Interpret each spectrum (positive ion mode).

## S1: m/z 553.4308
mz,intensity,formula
85.102,17,C6H13+
89.059,100,C4H9O2+
91.078,7,
99.117,23,C7H15+
111.120,8,
113.130,14,
117.090,10,C6H13O2+
121.100,8,C9H13+
125.103,7,
127.150,11,
131.105,15,
133.086,66,C6H13O3+
169.196,12,C12H25+
177.110,50,
183.217,7,
195.124,9,
199.118,6,
213.223,11,
219.166,6,
221.139,28,C10H21O5+
227.132,7,
245.815,6,
257.201,8,
257.245,11,
265.162,10,
301.273,28,C18H37O3+
302.279,7,
307.261,13,
315.285,8,
327.204,8,
371.229,93,C16H35O9+
372.224,18,
505.532,7,
550.376,11,
551.352,51,
553.430,12,C29H61O9+ (precursor)
Annotation: Ion C29H61O9+, likely [M+H]+ of C29H60O9; structure open. Likely class: Organooxygen compounds. Retention 399 s.
Ranked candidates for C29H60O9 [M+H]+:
CCCCCCCCCCCCCOCCOCCOCCOCCOCCOCCOCCOCCO: 0.30
CCCCCCCCCCCCOCCOCCOCCOCCOCCOCCOCCOCCOC: 0.04
CC(C)CCCCCCCCCCOCCOCCOCCOCCOCCOCCOCCOCCO: 0.04
other: 0.62

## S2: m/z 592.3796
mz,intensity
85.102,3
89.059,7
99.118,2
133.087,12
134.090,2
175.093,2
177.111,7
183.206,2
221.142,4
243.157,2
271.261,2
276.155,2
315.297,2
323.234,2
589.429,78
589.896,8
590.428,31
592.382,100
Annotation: Not annotated. Retention 404 s.

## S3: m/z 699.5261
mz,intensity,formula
83.087,7,
85.103,8,
87.044,11,C4H7O2+
89.059,60,C4H9O2+
99.117,7,C7H15+
113.135,10,
117.092,10,
127.145,7,
131.070,7,C6H11O3+
133.086,68,C6H13O3+
134.090,6,
175.100,5,
177.112,46,C8H17O4+
197.228,9,
198.229,6,
221.139,20,
241.255,7,
265.167,21,
283.180,6,
285.281,22,
309.191,12,C14H29O7+
309.281,12,
329.304,16,C20H41O3+
353.219,12,
371.230,6,
441.269,9,C20H41O10+
459.278,7,C20H43O11+
499.311,6,C23H47O11+
503.305,14,C22H47O12+
504.311,6,
611.479,5,
617.461,5,C34H65O9+
695.948,5,
696.451,10,
697.455,5,
699.527,100,C36H75O12+ (precursor)
Annotation: Ion C36H75O12+, likely [M+H]+ of C36H74O12; structure open. Likely class: Organooxygen compounds. Retention 422 s.
Ranked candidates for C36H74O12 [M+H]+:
CCCCCCCCCCCCCCOCCOCCOCCOCCOCCOCCOCCOCCOCCOCCOCCO: 0.47
other: 0.53

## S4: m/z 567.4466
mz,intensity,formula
85.102,15,
87.042,7,
89.060,78,C4H9O2+
97.101,8,C7H13+
99.117,9,C7H15+
113.133,5,
117.088,10,
127.148,9,C9H19+
131.070,9,C6H11O3+
133.086,84,C6H13O3+
134.088,9,
141.161,5,
166.090,5,
177.111,79,
178.117,13,
183.211,7,C13H27+
197.225,5,
221.138,20,C10H21O5+
222.144,5,
241.252,10,C16H33O+
269.246,5,
283.173,8,
285.280,29,
286.282,9,
309.189,7,C14H29O7+
309.280,28,C20H37O2+
310.285,8,
327.201,10,C14H31O8+
329.305,24,C20H41O3+
330.309,6,
371.227,40,C16H35O9+
372.230,13,
479.404,6,
523.419,5,C28H59O8+
564.378,6,
567.446,100,C30H63O9+ (precursor)
Annotation: Ion C30H63O9+, likely [M+H]+ of C30H62O9; structure open. Likely class: Organooxygen compounds. Retention 426 s.
Ranked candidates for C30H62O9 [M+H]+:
CCCCCCCCCCCCCCOCCOCCOCCOCCOCCOCCOCCOCCO: 0.49
other: 0.51

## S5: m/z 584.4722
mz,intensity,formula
85.101,12,C6H13+
87.044,8,C4H7O2+
87.079,4,
89.059,27,C4H9O2+
111.117,6,C8H15+
127.147,5,C9H19+
133.085,48,C6H13O3+
134.092,5,
177.113,10,
178.113,5,
213.225,4,
221.142,7,C13H19NO2+•
227.240,4,
271.264,7,C17H35O2+
283.178,6,C15H25NO4+•
285.279,11,C18H37O2+
286.216,4,C19H28NO+
301.275,4,C18H37O3+
307.260,4,
309.278,15,C20H37O2+
315.287,6,
327.197,5,
329.303,6,
371.227,10,C16H35O9+
523.427,9,
524.417,4,C27H58NO8+
567.447,59,C30H63O9+
568.450,18,
581.381,8,
581.899,7,
582.362,9,
582.405,9,
582.702,5,
582.843,8,
582.912,4,
584.474,100,C30H66NO9+ (precursor)
Annotation: Ion C30H66NO9+, likely [M+NH4]+ of C30H62O9; structure open. Likely class: Organooxygen compounds. Retention 426 s.
Ranked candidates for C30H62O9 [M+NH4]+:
CCCCCCCCCCCCCCOCCOCCOCCOCCOCCOCCOCCOCCO: 0.51
other: 0.49

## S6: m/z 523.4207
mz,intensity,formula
83.088,6,
85.100,20,C6H13+
87.042,6,
89.059,100,
97.100,4,
99.117,11,C7H15+
107.073,4,
111.117,6,C8H15+
117.089,17,
127.147,6,
133.086,87,
134.086,7,
141.163,9,C10H21+
177.112,47,
183.210,4,
188.103,5,
197.226,12,C14H29+
221.137,17,
239.150,4,
241.252,10,C16H33O+
265.165,4,
283.174,10,C12H27O7+
285.284,16,
286.287,5,
309.279,16,
310.288,10,
323.207,6,C15H31O7+
327.203,33,
329.305,18,C20H41O3+
330.313,4,
417.355,6,
435.388,5,
479.394,6,C26H55O7+
521.350,6,
521.389,4,
523.421,80,C28H59O8+ (precursor)
Annotation: Ion C28H59O8+, likely [M+H]+ of C28H58O8; structure open. Likely class: Organooxygen compounds. Retention 427 s.
Ranked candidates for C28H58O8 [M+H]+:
CCCCCCCCCCCCCCOCCOCCOCCOCCOCCOCCOCCO: 0.45
other: 0.55

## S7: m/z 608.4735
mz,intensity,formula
85.101,2,
89.059,8,
133.086,5,
141.160,2,
177.115,3,
215.127,3,
283.259,3,
309.279,100,C20H37O2+
310.282,27,
311.292,15,
312.298,3,
547.434,2,
591.446,18,C32H63O9+
592.445,7,
593.449,2,
605.399,3,
605.873,3,
606.396,4,
608.474,32,C32H66NO9+ (precursor)
Annotation: Ion C32H66NO9+, likely [M+NH4]+ of C32H62O9; structure open. Likely class: Fatty Acyls. Retention 450 s.
Ranked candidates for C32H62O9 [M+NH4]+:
CCCCCCCCC=CCCCCCCCC(=O)OCCOCCOCCOCCOCCOCCOCCO (in silico): 0.17
other: 0.83

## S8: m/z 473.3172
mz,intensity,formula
121.102,3,
127.069,4,
130.075,3,
133.086,3,
135.117,3,
201.122,4,
249.067,53,C13H14O3P+
250.072,13,
251.080,3,
278.187,3,
305.131,43,C17H22O3P+
306.128,9,
306.728,3,
323.109,4,
325.311,4,
361.192,100,C21H30O3P+
362.194,21,
363.198,3,
368.322,3,
411.318,3,
417.258,81,
417.383,4,
418.261,17,
418.740,3,
447.962,3,
451.343,3,
459.287,3,
470.335,3,
471.274,3,
471.360,3,
473.319,82,C29H46O3P+ (precursor)
Annotation: Ion C29H46O3P+, likely [M+H]+ of C29H45O3P; structure open. Likely class: Benzene and substituted derivatives. Retention 492 s.
Ranked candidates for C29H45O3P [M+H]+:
CC(C)(C)c1ccc(OP(C)(=O)Oc2ccc(C(C)(C)C)cc2C(C)(C)C)c(C(C)(C)C)c1: 0.25
bis(2,4-ditert-butylphenyl) methyl phosphite, COP(Oc1ccc(C(C)(C)C)cc1C(C)(C)C)Oc1ccc(C(C)(C)C)cc1C(C)(C)C: 0.14
Cc1cc(C(C)(C)C)c(OP(O)Oc2ccc(C(C)(C)C)cc2C(C)(C)C)c(C(C)(C)C)c1: 0.11
other: 0.50
